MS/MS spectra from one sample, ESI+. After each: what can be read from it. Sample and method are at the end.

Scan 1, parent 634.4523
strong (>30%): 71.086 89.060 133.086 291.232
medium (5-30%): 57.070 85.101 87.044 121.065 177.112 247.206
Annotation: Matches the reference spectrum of Nonoxynol-9. Formula C33H60O10, ion [M+NH4]+, structure CCCCCCCCCc1ccc(OCCOCCOCCOCCOCCOCCOCCOCCOCCO)cc1. RT = 423 s.
Assigned peaks: 291.232: C19H31O2+ | 247.206: C17H27O+ | 177.112: C8H17O4+ | 133.086: C6H13O3+ | 121.065: C8H9O+ | 89.060: C4H9O2+ | 87.044: C4H7O2+ | 85.101: C6H13+ | 71.086: C5H11+ | 57.070: C4H9+

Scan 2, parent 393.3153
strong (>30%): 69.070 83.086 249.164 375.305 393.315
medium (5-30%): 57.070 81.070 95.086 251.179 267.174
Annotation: The ion is C28H41O+. Confidence 0.97. RT = 424 s.
Assigned peaks: 393.315: precursor | 375.305: C28H39+ | 267.174: C19H23O+ | 251.179: C19H23+ | 249.164: C19H21+ | 95.086: C7H11+ | 83.086: C6H11+ | 81.070: C6H9+ | 69.070: C5H9+ | 57.070: C4H9+

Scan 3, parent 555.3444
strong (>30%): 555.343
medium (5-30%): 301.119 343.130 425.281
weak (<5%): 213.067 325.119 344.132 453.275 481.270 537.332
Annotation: Likely formula C27H52N2O6S ([M+Na]+, ion C27H52N2NaO6S+). Confidence 0.98. RT = 425 s.
Chance of each structure for C27H52N2O6S [M+Na]+: CCCCCCCCCCCCCC(O)CC(=O)SCCNC(=O)CCNC(=O)C(O)C(C)(C)CO (in silico) 9% | CC(C)CCCCCCCCCCC(O)CC(=O)SCCNC(=O)CCNC(=O)C(O)C(C)(C)CO (in silico) 3% | none of these 88%
Assigned peaks: 555.343: precursor | 537.332: C27H50N2NaO5S+ | 481.270: C23H42N2NaO5S+ | 453.275: C22H42N2NaO4S+ | 425.281: C21H42N2NaO3S+ | 343.130: C13H24N2NaO5S+ | 325.119: C13H22N2NaO4S+

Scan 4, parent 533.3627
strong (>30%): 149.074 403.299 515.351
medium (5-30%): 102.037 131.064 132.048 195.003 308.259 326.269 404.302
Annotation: Likely formula C27H52N2O6S ([M+H]+, ion C27H53N2O6S+). Another ion of the same compound would help confirm this. Confidence 0.91. RT = 425 s.
Assigned peaks: 515.351: C27H51N2O5S+ | 403.299: C21H43N2O3S+ | 326.269: C19H36NO3+ | 308.259: C19H34NO2+ | 149.074: C5H13N2OS+ | 132.048: C5H10NOS+ | 131.064: C5H11N2S+ | 102.037: C4H8NS+

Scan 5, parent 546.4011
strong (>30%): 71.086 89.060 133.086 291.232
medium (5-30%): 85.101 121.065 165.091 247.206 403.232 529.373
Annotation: The ion is C29H56NO8+. Confidence 1.00. RT = 425 s.
Assigned peaks: 529.373: C29H53O8+ | 403.232: C20H35O8+ | 291.232: C19H31O2+ | 247.206: C17H27O+ | 165.091: C10H13O2+ | 121.065: C8H9O+ | 85.101: C6H13+ | 71.086: C5H11+

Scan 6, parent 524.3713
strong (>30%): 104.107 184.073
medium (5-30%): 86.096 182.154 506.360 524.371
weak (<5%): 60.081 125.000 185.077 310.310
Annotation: LPC 18:0, C26H54NO7P, [M+H]+; lysophosphatidylcholine by its class-specific fragments. RT = 426 s.
Assigned peaks: 524.371: precursor | 506.360: C26H53NO6P+ | 184.073: C5H15NO4P+ | 182.154: C11H20NO+ | 125.000: C2H6O4P+ | 104.107: C5H14NO+ | 86.096: C5H12N+ | 60.081: C3H10N+

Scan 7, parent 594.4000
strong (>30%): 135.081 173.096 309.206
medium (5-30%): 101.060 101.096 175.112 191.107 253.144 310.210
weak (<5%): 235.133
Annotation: Likely formula C33H52O8 ([M+NH4]+, ion C33H56NO8+). Likely class: Benzene and substituted derivatives. Confidence 0.99. RT = 427 s.
Chance of each structure for C33H52O8 [M+NH4]+: CCCCOCCOCC(O)COc1ccc(C(C)(C)c2ccc(OCC(O)COCCOCCCC)cc2)cc1 (in silico) 21% | none of these 79%
Assigned peaks: 309.206: C18H29O4+ | 253.144: C14H21O4+ | 235.133: C14H19O3+ | 191.107: C12H15O2+ | 175.112: C12H15O+ | 173.096: C12H13O+ | 135.081: C9H11O+ | 101.096: C6H13O+ | 101.060: C5H9O2+

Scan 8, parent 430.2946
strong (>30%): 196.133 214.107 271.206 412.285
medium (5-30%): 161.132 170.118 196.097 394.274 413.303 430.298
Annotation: Likely formula C26H39NO4 ([M+H]+, ion C26H40NO4+). Confidence 0.98. RT = 430 s.
Chance of each structure for C26H39NO4 [M+H]+: CCC(C)c1c(O)c(C(=O)C2C3C(C)CC(C)CC3C=CC2C2(C)OC2C)c(O)n1C 47% | CC(C)CC1C(=O)C(=C(O)C2C3C(C)CC(C)CC3C=CC2C2(C)OC2C)C(=O)N1C 15% | C=C(C(C)O)C1C=CC2CC(C)CC(C)C2C1C(O)=C1C(=O)C(C(C)CC)N(C)C1=O 10% | CCC(C)C1C(=O)C2(C(=O)C3C4C(C)CC(C)CC4C=CC3C(C)(O)C2C)C(=O)N1C 9% | none of these 19%
Assigned peaks: 430.298: precursor | 412.285: C26H38NO3+ | 394.274: C26H36NO2+ | 271.206: C19H27O+ | 214.107: C10H16NO4+ | 196.133: C11H18NO2+ | 196.097: C10H14NO3+ | 170.118: C9H16NO2+ | 161.132: C12H17+

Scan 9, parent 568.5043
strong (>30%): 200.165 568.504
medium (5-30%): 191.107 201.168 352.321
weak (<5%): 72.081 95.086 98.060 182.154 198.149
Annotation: Ion C33H66N3O4+; neutral C33H65N3O4, RDBE 3; structure open. RT = 431 s.
Assigned peaks: 568.504: precursor | 352.321: C22H42NO2+ | 200.165: C11H22NO2+ | 198.149: C11H20NO2+ | 191.107: C12H15O2+ | 182.154: C11H20NO+

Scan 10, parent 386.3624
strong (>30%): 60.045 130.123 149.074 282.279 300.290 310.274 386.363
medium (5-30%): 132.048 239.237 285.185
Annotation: The ion is C23H48NO3+. Confidence 0.96. RT = 432 s.
Assigned peaks: 386.363: precursor | 300.290: C18H38NO2+ | 282.279: C18H36NO+ | 239.237: C16H31O+ | 130.123: C7H16NO+ | 60.045: C2H6NO+

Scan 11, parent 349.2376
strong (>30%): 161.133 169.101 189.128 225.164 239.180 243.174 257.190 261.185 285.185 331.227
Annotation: The ion is C21H33O4+. Confidence 1.00. RT = 433 s.
Assigned peaks: 331.227: C21H31O3+ | 285.185: C19H25O2+ | 261.185: C17H25O2+ | 257.190: C18H25O+ | 243.174: C17H23O+ | 239.180: C18H23+ | 189.128: C13H17O+ | 169.101: C13H13+ | 161.133: C12H17+

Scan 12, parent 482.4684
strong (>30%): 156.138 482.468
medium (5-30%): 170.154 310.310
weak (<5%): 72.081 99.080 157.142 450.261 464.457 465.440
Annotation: Best ion formula, uncertain: C29H60N3O2+. Confidence 0.52. RT = 433 s.
Assigned peaks: 482.468: precursor | 310.310: C20H40NO+ | 170.154: C10H20NO+ | 156.138: C9H18NO+

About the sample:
Organism or sample type: Alternaria
MS platform: Q Exactive
Method: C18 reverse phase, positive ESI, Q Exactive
Time: 3 weeks
Extract: ethyl acetate
Material: fungal culture extract
Study: Chemical and Genetic Fungal Diversity
